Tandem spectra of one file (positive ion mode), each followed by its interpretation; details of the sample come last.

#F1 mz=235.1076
>30% at m/z 175.0866 [C10H11N2O+ (C2H4O2 lost)] 235.1076 [C12H15N2O3+ precursor].
10-30% at m/z 158.0600 [C10H8NO+ (C2H7NO2 lost)].
<10% at m/z 217.0970 [C12H13N2O2+ (H2O lost)] 130.0651 [C9H8N+ (C3H7NO3 lost)] 218.0811 [C12H12NO3+ (NH3 lost)] 202.0777 157.0761 [C10H9N2+ (C2H6O3 lost)] 132.0443 [C8H6NO+ (C4H9NO2 lost)] 186.0550.
-> Composition C12H15N2O3+; not identified further. Confidence 1.00. Retention time: 2.7 min.

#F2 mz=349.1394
>30% at m/z 349.1396 [C17H21N2O6+ precursor] 202.0777.
10-30% at m/z 331.1284 [C17H19N2O5+ (H2O lost)] 287.1393 [C16H19N2O3+ (CH2O3 lost)].
<10% at m/z 203.0844 317.1151 303.1349 [C16H19N2O4+ (CH2O2 lost)] 331.1653 289.1191 [C15H17N2O4+ (C2H4O2 lost)] 285.1128.
-> Tentative composition C17H21N2O6+. Another ion of the same compound would help confirm this. Confidence 0.52. Retention time: 2.8 min.

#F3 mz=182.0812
>30% at m/z 182.0811 [C9H12NO3+ precursor] 122.0964.
10-30% at m/z 154.0862 [C8H12NO2+ (CO lost)] 164.1070 154.0501 [C7H8NO3+ (C2H4 lost)] 136.0756 [C8H10NO+ (CH2O2 lost)] 164.0706 [C9H10NO2+ (H2O lost)].
<10% at m/z 108.0807 [C7H10N+ (C2H2O3 lost)] 122.0602 [C7H8NO+ (C2H4O2 lost)] 150.0914.
-> Composition C9H12NO3+; not identified further. Confidence 0.99. Retention time: 2.8 min.

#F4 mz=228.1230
>30% at m/z 228.1230 [C11H18NO4+ precursor] 182.1176 [C10H16NO2+ (CH2O2 lost)] 122.0964 [C8H12N+ (C3H6O4 lost)].
<10% at m/z 95.0855 [C7H11+ (C4H7NO4 lost)] 150.0914 [C9H12NO+ (C2H6O3 lost)] 154.0863 [C8H12NO2+ (C3H6O2 lost)] 168.1019 [C9H14NO2+ (C2H4O2 lost)] 196.0968 [C10H14NO3+ (CH4O lost)] 202.0777 154.1227 [C9H16NO+ (C2H2O3 lost)].
-> Likely formula C11H17NO4 ([M+H]+, ion C11H18NO4+). Class: Carboxylic acids and derivatives. Confidence 0.90. Retention time: 2.8 min.
Candidates for C11H17NO4 [M+H]+, with the chance of each: C=C(C)C1CNC(C(=O)O)C1CC(=O)OC (in silico) 0.15 | not listed 0.85

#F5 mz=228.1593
>30% at m/z 182.1175 [C10H16NO2+ (C2H6O lost)] 122.0964 [C8H12N+ (C4H10O3 lost)].
10-30% at m/z 228.1591 [C12H22NO3+ precursor] 168.1019 [C9H14NO2+ (C3H8O lost)].
<10% at m/z 202.0777 95.0855 [C7H11+ (C5H11NO3 lost)] 150.0914 [C9H12NO+ (C3H10O2 lost)] 196.0968 154.0863 [C8H12NO2+ (C4H10O lost)] 210.1124.
-> Likely formula C12H21NO3 ([M+H]+, ion C12H22NO3+). Confidence 0.82. Retention time: 2.8 min.

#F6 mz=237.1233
>30% at m/z 120.0808 [C8H10N+ (C4H7NO3 lost)] 237.1229 [C12H17N2O3+ precursor].
10-30% at m/z 202.0777.
<10% at m/z 205.0974 [C11H13N2O2+ (CH4O lost)] 219.0289 219.0768 203.0842 213.9229 191.0703 177.0912.
-> Likely formula C12H16N2O3 ([M+H]+, ion C12H17N2O3+). Class: Carboxylic acids and derivatives. Confidence 0.91. Retention time: 2.8 min.

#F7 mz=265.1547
>30% at m/z 265.1546 [C14H21N2O3+ precursor] 247.1442 [C14H19N2O2+ (H2O lost)].
10-30% at m/z 120.0808 [C8H10N+ (C6H11NO3 lost)].
<10% at m/z 202.0777 219.1494 [C13H19N2O+ (CH2O2 lost)] 203.0851 247.1097 72.0807 118.0864 219.1016.
-> Composition C14H21N2O3+; not identified further. Class: Carboxylic acids and derivatives. Confidence 1.00. Retention time: 2.8 min.

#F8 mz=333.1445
>30% at m/z 333.1453 [C17H21N2O5+ precursor] 315.1347 [C17H19N2O4+ (H2O lost)] 202.0777.
<10% at m/z 315.0967 203.0837 301.1186 [C16H17N2O4+ (CH4O lost)] 241.0980 [C14H13N2O2+ (C3H8O3 lost)] 287.0909 [C16H15O5+ (CH6N2 lost)] 259.0963 [C15H15O4+ (C2H6N2O lost)] 287.1271.
-> Tentative composition C17H21N2O5+. Confidence 0.75. Retention time: 2.8 min.

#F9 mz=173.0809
>30% at m/z 137.0597 [C8H9O2+ (2 H2O lost)] 150.0141 173.0806 [C8H13O4+ precursor] 145.1013 127.0755 [C7H11O2+ (CH2O2 lost)] 155.0703 [C8H11O3+ (H2O lost)].
10-30% at m/z 109.0649 [C7H9O+ (CH2O2 + H2O lost)] 145.0647 81.0699 [C6H9+ (C2H4O4 lost)] 113.0598 [C6H9O2+ (C2H4O2 lost)].
-> Composition C8H13O4+; not identified further. Confidence 0.99. Retention time: 2.9 min.

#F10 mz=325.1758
>30% at m/z 153.1023 [C8H13N2O+ (C8H12O4 lost)] 278.1388 [C15H20NO4+ (CH5NO lost)] 325.1768 [C16H25N2O5+ precursor] 136.0758 [C8H10NO+ (C8H15NO4 lost)] 202.0777 218.1176 [C13H16NO2+ (C3H9NO3 lost)].
10-30% at m/z 262.1074 [C14H16NO4+ (C2H9NO lost)] 307.1652 [C16H23N2O4+ (H2O lost)] 250.1438 [C14H20NO3+ (C2H5NO2 lost)] 307.1310.
-> Composition C16H25N2O5+; not identified further. Confidence 0.98. Retention time: 2.9 min.

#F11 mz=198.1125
>30% at m/z 198.1124 [C10H16NO3+ precursor] 166.0862 [C9H12NO2+ (CH4O lost)].
10-30% at m/z 124.0757 [C7H10NO+ (C3H6O2 lost)] 138.0914 [C8H12NO+ (C2H4O2 lost)].
<10% at m/z 180.1018 [C10H14NO2+ (H2O lost)] 180.0656 112.0757 [C6H10NO+ (C4H6O2 lost)] 152.0707 [C8H10NO2+ (C2H6O lost)] 138.0552 [C7H8NO2+ (C3H8O lost)] 152.0162.
-> Composition C10H16NO3+; not identified further. Confidence 1.00. Retention time: 2.9 min.

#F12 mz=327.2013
>30% at m/z 89.0597 [C4H9O2+] 133.0860 [C6H13O3+ (C8H18O5 lost)].
10-30% at m/z 327.2017 [C14H31O8+ precursor] 177.1122 [C8H17O4+ (C6H14O4 lost)].
<10% at m/z 202.0777 59.0492 87.0440 107.0702 239.1491 283.1755.
-> Composition C14H31O8+; not identified further. Class: Organooxygen compounds. Confidence 1.00. Retention time: 2.9 min.

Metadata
Listed for the study as a whole: Synechococcus, environmental samples
Instrument: Orbitrap Exploris 480
Method: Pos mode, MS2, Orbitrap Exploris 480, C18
Material: marine DOM extract only
Title: DOM Interlab Ring Trial LCMS - Lab 26
Keywords: LCMS, DOM, Algal, Interlab
